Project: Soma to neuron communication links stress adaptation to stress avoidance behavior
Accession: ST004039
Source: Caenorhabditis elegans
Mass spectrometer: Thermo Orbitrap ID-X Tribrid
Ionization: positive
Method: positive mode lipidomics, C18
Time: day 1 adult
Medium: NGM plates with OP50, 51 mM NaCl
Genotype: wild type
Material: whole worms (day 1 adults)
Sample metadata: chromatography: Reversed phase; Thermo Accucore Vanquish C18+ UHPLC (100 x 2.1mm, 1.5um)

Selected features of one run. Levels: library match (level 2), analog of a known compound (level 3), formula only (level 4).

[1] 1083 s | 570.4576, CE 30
major [over 30%] at m/z 89.0596 [C4H9O2+] 133.0853 [C6H13O3+].
moderate [10 to 30%] at m/z 88.1120 93.0833 177.1121 [C8H17O4+] 309.2607 329.3009 371.2294 516.4944.
Best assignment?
Composition C29H64NO9+; not identified further. Class: Organooxygen compounds. (p = 0.97)

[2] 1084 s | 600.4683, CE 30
major [over 30%] at m/z 89.0597 [C4H9O2+] 133.0859 [C6H13O3+].
moderate [10 to 30%] at m/z 177.1128 197.1614 274.2487.
What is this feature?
[M+NH4]+ of C30H62O10: Polidocanol, CCCCCCCCCCCCOCCOCCOCCOCCOCCOCCOCCOCCOCCO, or an isomer much like it. Class: Organooxygen compounds. (p = 0.99).
Ranked candidates for C30H62O10 [M+NH4]+: Polidocanol, CCCCCCCCCCCCOCCOCCOCCOCCOCCOCCOCCOCCOCCO: 41%; CCCCCCOCCOCCOCCOCCOCCOCCOCCOCCOCCOCCCCCC: 4%; CCCCCCCOCCOCCOCCOCCOCCOCCOCCOCCOCCOCCCCC: 4%; none of these: 51%

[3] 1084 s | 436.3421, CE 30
major [over 30%] at m/z 149.0231 [C8H5O3+].
moderate [10 to 30%] at m/z 71.0854 [C5H11+] 167.0336 [C8H7O4+].
minor [up to 10%] at m/z 57.0698 [C4H9+] 59.0603 74.0963 88.1118 97.0644 99.0437 113.0592 113.1320 115.0753 121.1007 123.0803.
What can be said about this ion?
Ion C26H46NO4+, likely [M+NH4]+ of C26H42O4; structure open. Class: Benzene and substituted derivatives. (p = 0.97)

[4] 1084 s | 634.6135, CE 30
major [over 30%] at m/z 250.2529 [C17H32N+].
moderate [10 to 30%] at m/z 238.2528 [C16H32N+] 268.2634 [C17H34NO+].
minor [up to 10%] at m/z 81.0697 95.0854 97.1011 121.1007 135.1164 250.2783 251.2581 384.3835 604.6035 616.6021 [C41H78NO2+ (loss of H2O)] 634.6136 [C41H80NO3+ (precursor)].
Best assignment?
Ion C41H80NO3+, likely [M+H]+ of C41H79NO3; structure open. Class: Sphingolipids. (p = 0.99)

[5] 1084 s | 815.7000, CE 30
major [over 30%] at m/z 184.0732 [C5H15NO4P+].
minor [up to 10%] at m/z 86.0966 189.8446 278.1371 674.6142 712.6762 806.4282.
Which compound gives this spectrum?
Lipid: SM 42:1;O2 (C47H95N2O6P, [M+H]+).

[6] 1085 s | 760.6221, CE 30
major [over 30%] at m/z 85.1009 [C6H13+] 619.6019 [C41H79O3+ (loss of C2H8NO4P)].
moderate [10 to 30%] at m/z 89.0599 184.0732 [C5H15NO4P+].
minor [up to 10%] at m/z 109.1451 133.0864 256.7681 402.8873 620.6054.
Which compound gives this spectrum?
Composition C43H87NO7P+; not identified further. (p = 0.97)

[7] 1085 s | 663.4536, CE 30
major [over 30%] at m/z 495.2658 [C30H40O4P+ (loss of C12H24)] 551.3282 [C34H48O4P+ (loss of C8H16)].
moderate [10 to 30%] at m/z 439.2023 [C26H32O4P+] 607.3899 [C38H56O4P+ (loss of C4H8)].
minor [up to 10%] at m/z 71.0844 72.9247 383.1409 [C22H24O4P+] 496.2697 552.3351.
What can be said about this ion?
Putatively Tris(2,4-di-tert-butylphenyl)phosphate (C42H63O4P, [M+H]+): CC(C)(C)c1ccc(OP(=O)(Oc2ccc(C(C)(C)C)cc2C(C)(C)C)Oc2ccc(C(C)(C)C)cc2C(C)(C)C)c(C(C)(C)C)c1

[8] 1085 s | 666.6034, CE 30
major [over 30%] at m/z 339.2894 [C21H39O3+] 367.3202 [C23H43O3+] 631.5661 [C41H75O4+ (loss of H2O + NH3)].
moderate [10 to 30%] at m/z 83.0856 [C6H11+] 95.0855 [C7H11+] 97.1008 [C7H13+] 293.2842 [C20H37O+].
minor [up to 10%] at m/z 81.0694 [C6H9+] 88.1115 [C5H14N+] 109.1011 [C8H13+] 111.1173 [C8H15+] 121.1008 [C9H13+] 453.1408 593.3309.
Annotation?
Level 3: DG 18:1_20:1 | C41H76O5 | [M+NH4]+.

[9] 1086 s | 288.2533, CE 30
major [over 30%] at m/z 88.0754 [C4H10NO+] 106.0860 [C4H12NO2+ (loss of C12H22O)].
moderate [10 to 30%] at m/z 227.2002 [C14H27O2+ (loss of C2H7NO)] 288.2516 [C16H34NO3+ (precursor)].
minor [up to 10%] at m/z 58.9788 73.1031 256.8483.
What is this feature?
[M+H]+ of C16H33NO3: Lauryl diethanolamide, CCCCCCCCCCCC(=O)N(CCO)CCO, or an isomer much like it. Class: Fatty Acyls. (p = 0.98).
Ranked candidates for C16H33NO3 [M+H]+: Lauryl diethanolamide, CCCCCCCCCCCC(=O)N(CCO)CCO: 16%; none of these: 84%

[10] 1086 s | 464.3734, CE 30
major [over 30%] at m/z 74.0963 [C4H12N+] 88.1122 [C5H14N+].
moderate [10 to 30%] at m/z 102.1278 [C6H16N+] 164.0366.
Best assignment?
Composition C28H50NO4+; not identified further. (p = 0.93)

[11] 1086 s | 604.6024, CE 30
major [over 30%] at m/z 238.2527 [C16H32N+] 250.2527 [C17H32N+].
moderate [10 to 30%] at m/z 268.2631 [C17H34NO+].
minor [up to 10%] at m/z 83.0856 95.0852 97.1013 109.1009 123.1167 236.2373 [C16H30N+] 239.2561 251.2568 354.3739 586.5980 604.6012 [C40H78NO2+ (precursor)].
What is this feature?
[M+H-H2O]+ of Cer 40:1;O2, C40H79NO3. (p = 0.95)

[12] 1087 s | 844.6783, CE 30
major [over 30%] at m/z 184.0731 [C5H15NO4P+].
minor [up to 10%] at m/z 104.1065 124.9994 844.6802 [C48H95NO8P+ (precursor)].
Annotation?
Ion C48H95NO8P+, likely [M+H]+ of C48H94NO8P; structure open. Class: Glycerophospholipids. (p = 0.94)

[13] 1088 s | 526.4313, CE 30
major [over 30%] at m/z 89.0595 133.0856.
moderate [10 to 30%] at m/z 88.1120 177.1123 327.2007 [C14H31O8+ (loss of C13H29N)].
minor [up to 10%] at m/z 157.1030 158.8263 377.9209.
Best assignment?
Ion C27H60NO8+, likely [M+NH4]+ of C27H56O8; structure open. (p = 0.96).
Ranked candidates for C27H56O8 [M+NH4]+: CCCCCCCCCCCCCOCCOCCOCCOCCOCCOCCOCCO: 19%; CCCCCCCCCCCC(C)OCCOCCOCCOCCOCCOCCOCCO (in silico): 10%; none of these: 71%

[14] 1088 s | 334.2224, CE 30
major [over 30%] at m/z 97.0649 [C6H9O+] 99.0440 [C5H7O2+] 101.0603 [C5H9O2+] 111.0806 [C7H11O+] 176.1220.
Which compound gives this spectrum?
Composition C16H32NO6+; not identified further. (p = 0.94)

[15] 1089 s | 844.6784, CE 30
major [over 30%] at m/z 184.0731 [C5H15NO4P+].
minor [up to 10%] at m/z 104.1067 124.9997 185.0763.
What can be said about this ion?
Ion C48H95NO8P+, likely [M+H]+ of C48H94NO8P; structure open. Class: Glycerophospholipids. (p = 1.00)

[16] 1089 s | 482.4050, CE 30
major [over 30%] at m/z 89.0594 133.0858 283.1750 [C12H27O7+ (loss of C13H29N)].
moderate [10 to 30%] at m/z 78.9656 88.1120 100.0570 102.1273 107.8799 177.1125.
Which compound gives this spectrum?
Composition C25H56NO7+; not identified further. Class: Organooxygen compounds. (p = 0.98)

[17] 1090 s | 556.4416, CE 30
major [over 30%] at m/z 88.1118 89.0594 [C4H9O2+] 133.0856 [C6H13O3+].
moderate [10 to 30%] at m/z 122.0808 177.1124 [C8H17O4+] 468.7217.
Which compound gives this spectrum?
Composition C28H62NO9+; not identified further. Class: Organooxygen compounds. (p = 1.00)

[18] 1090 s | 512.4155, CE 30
major [over 30%] at m/z 89.0595 [C4H9O2+] 133.0858 [C6H13O3+] 327.1992.
moderate [10 to 30%] at m/z 88.1117.
What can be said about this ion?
Composition C26H58NO8+; not identified further. Class: Organooxygen compounds. (p = 0.99)

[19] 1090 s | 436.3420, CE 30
major [over 30%] at m/z 149.0231 [C8H5O3+].
moderate [10 to 30%] at m/z 71.0853 [C5H11+] 167.0337 [C8H7O4+].
minor [up to 10%] at m/z 57.0698 [C4H9+] 59.0489 59.0603 74.0962 88.1119 97.0645 99.0435 113.0594 113.1320 115.0751 123.0803.
Annotation?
Ion C26H46NO4+, likely [M+NH4]+ of C26H42O4; structure open. Class: Benzene and substituted derivatives. (p = 0.97)

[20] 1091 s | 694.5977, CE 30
major [over 30%] at m/z 395.3153 [C24H43O4+] 397.3309 [C24H45O4+] 423.3471 [C26H47O4+] 575.5026 [C37H67O4+ (loss of C5H13NO2)].
moderate [10 to 30%] at m/z 81.0699 [C6H9+] 83.0855 [C6H11+] 85.0645 [C5H9O+] 95.0853 [C7H11+] 97.1012 [C7H13+] 109.1011 [C8H13+] 121.1011 [C9H13+] 135.1174 [C10H15+] 435.3483 561.4896 [C39H63NO+•].
Best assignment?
[M+NH4]+ of TG 39:2, C42H76O6 (rule-based lipid annotation).

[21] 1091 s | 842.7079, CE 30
major [over 30%] at m/z 250.2528 [C17H32N+].
moderate [10 to 30%] at m/z 238.2532 [C16H32N+] 268.2643 644.6340 [C43H82NO2+ (loss of C6H14O7)].
minor [up to 10%] at m/z 95.0853 184.0739 251.2559 394.3991 412.4186 632.6376 645.6419 646.6519 662.6456 824.7087.
What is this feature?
[M+H]+ of HexCer 43:1;O3, C49H95NO9. (p = 0.97)

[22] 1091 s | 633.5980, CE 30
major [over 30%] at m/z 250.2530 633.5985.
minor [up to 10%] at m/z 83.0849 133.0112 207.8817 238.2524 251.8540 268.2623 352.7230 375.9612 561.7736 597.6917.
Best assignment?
Not annotated.

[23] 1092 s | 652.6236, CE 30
major [over 30%] at m/z 250.2526 [C17H32N+].
moderate [10 to 30%] at m/z 238.2525 [C16H32N+] 268.2639 [C17H34NO+].
minor [up to 10%] at m/z 81.0700 83.0853 85.0674 88.1119 [C5H14N+] 95.0859 157.0070 236.2398 251.2562 278.2814 566.8916 616.5999 [C41H78NO2+ (loss of 2 H2O)].
Which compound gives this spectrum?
Ion C41H82NO4+, likely [M+H]+ of C41H81NO4; structure open. Class: Sphingolipids. (p = 0.98)

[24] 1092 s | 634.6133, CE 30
major [over 30%] at m/z 250.2526 [C17H32N+].
moderate [10 to 30%] at m/z 238.2528 [C16H32N+] 268.2631 [C17H34NO+].
minor [up to 10%] at m/z 81.0697 95.0854 97.1007 121.1014 233.2268 236.2386 250.2245 251.2564 384.3803 604.6072 616.6025 [C41H78NO2+ (loss of H2O)].
Identity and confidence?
Ion C41H80NO3+, likely [M+H]+ of C41H79NO3; structure open. Class: Sphingolipids. (p = 0.99)

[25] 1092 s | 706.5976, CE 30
major [over 30%] at m/z 85.0647 [C5H9O+] 95.0851 [C7H11+] 409.3301 [C25H45O4+] 411.3436 421.3315 [C26H45O4+] 587.5098.
moderate [10 to 30%] at m/z 81.0697 [C6H9+] 121.1013 [C9H13+] 135.1168 [C10H15+] 380.3086 393.2971 538.2151.
Best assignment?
Composition C43H80NO6+; not identified further. Class: Glycerolipids. (p = 0.99)

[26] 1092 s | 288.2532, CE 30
major [over 30%] at m/z 88.0755 [C4H10NO+] 106.0859 [C4H12NO2+ (loss of C12H22O)].
moderate [10 to 30%] at m/z 227.2002 [C14H27O2+ (loss of C2H7NO)] 288.2532 [C16H34NO3+ (precursor)].
minor [up to 10%] at m/z 51.0784 56.9927 88.1116 [C5H14N+] 155.8212 202.0012.
Best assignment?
[M+H]+ of C16H33NO3: Lauryl diethanolamide, CCCCCCCCCCCC(=O)N(CCO)CCO, or an isomer much like it. (p = 0.97).
Ranked candidates for C16H33NO3 [M+H]+: Lauryl diethanolamide, CCCCCCCCCCCC(=O)N(CCO)CCO: 16%; none of these: 84%

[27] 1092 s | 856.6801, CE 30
major [over 30%] at m/z 97.9127 152.8299 184.0737 [C5H15NO4P+] 227.0034 498.3449 [C28H51O5P+•].
Best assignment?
The ion is best explained as C49H95NO8P+.

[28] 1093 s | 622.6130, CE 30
major [over 30%] at m/z 250.2524 [C17H32N+] 622.6140 [C40H80NO3+ (precursor)].
moderate [10 to 30%] at m/z 88.1120 [C5H14N+] 238.2522 [C16H32N+] 268.2627 [C17H34NO+].
minor [up to 10%] at m/z 81.0697 [C6H9+] 147.0840 250.2836 261.1830 604.5981.
Best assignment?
Ion C40H80NO3+, likely [M+H]+ of C40H79NO3; structure open. Class: Sphingolipids. (p = 0.98)

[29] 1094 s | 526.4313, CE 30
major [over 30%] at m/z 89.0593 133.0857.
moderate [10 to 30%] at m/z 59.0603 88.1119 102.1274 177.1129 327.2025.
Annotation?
Composition C27H60NO8+; not identified further. (p = 0.99)

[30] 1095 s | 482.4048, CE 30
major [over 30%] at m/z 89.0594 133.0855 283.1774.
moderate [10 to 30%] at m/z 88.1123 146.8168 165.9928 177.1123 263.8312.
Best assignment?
Ion C25H56NO7+, likely [M+NH4]+ of C25H52O7; structure open. Class: Organooxygen compounds. (p = 0.92).
Ranked candidates for C25H52O7 [M+NH4]+: CCCCCCCCCCCCCOCCOCCOCCOCCOCCOCCO: 28%; CCCCCCCCCCCC(C)OCCOCCOCCOCCOCCOCCO (in silico): 6%; none of these: 66%

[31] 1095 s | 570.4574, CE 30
major [over 30%] at m/z 89.0598 [C4H9O2+] 133.0857 [C6H13O3+] 177.1123 [C8H17O4+].
moderate [10 to 30%] at m/z 88.1120 371.2256.
Which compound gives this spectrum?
Ion C29H64NO9+, likely [M+NH4]+ of C29H60O9; structure open. Class: Organooxygen compounds. (p = 0.95).
Ranked candidates for C29H60O9 [M+NH4]+: CCCCCCCCCCCC(C)OCCOCCOCCOCCOCCOCCOCCOCCO: 26%; CCCCCCCCCCCCCOCCOCCOCCOCCOCCOCCOCCOCCO: 14%; CCCCCCCCCCC(CC)OCCOCCOCCOCCOCCOCCOCCOCCO (in silico): 4%; CCCCCCC(CCCCCC)OCCOCCOCCOCCOCCOCCOCCOCCO (in silico): 3%; none of these: 53%

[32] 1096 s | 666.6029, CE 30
major [over 30%] at m/z 341.3036 [C21H41O3+] 353.3071 [C25H39N+•] 365.3077 [C26H39N+•] 631.5660 [C41H75O4+ (loss of H2O + NH3)].
moderate [10 to 30%] at m/z 84.9281 106.1384 493.5407.
What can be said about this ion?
Composition C41H80NO5+; not identified further. Class: Glycerolipids. (p = 0.99)

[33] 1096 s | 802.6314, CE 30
major [over 30%] at m/z 661.6122 [C43H81O4+ (loss of C2H8NO4P)].
moderate [10 to 30%] at m/z 184.0730 [C5H15NO4P+] 662.6161.
minor [up to 10%] at m/z 85.1010 88.1119 [C5H14N+] 95.0853 [C7H11+] 97.1010 [C7H13+] 109.1008 [C8H13+] 111.1166 121.1010 123.1165 135.1165 265.2522 [C18H33O+] 308.2947.
Identity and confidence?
Composition C45H89NO8P+; not identified further. Class: Glycerophospholipids. (p = 1.00)
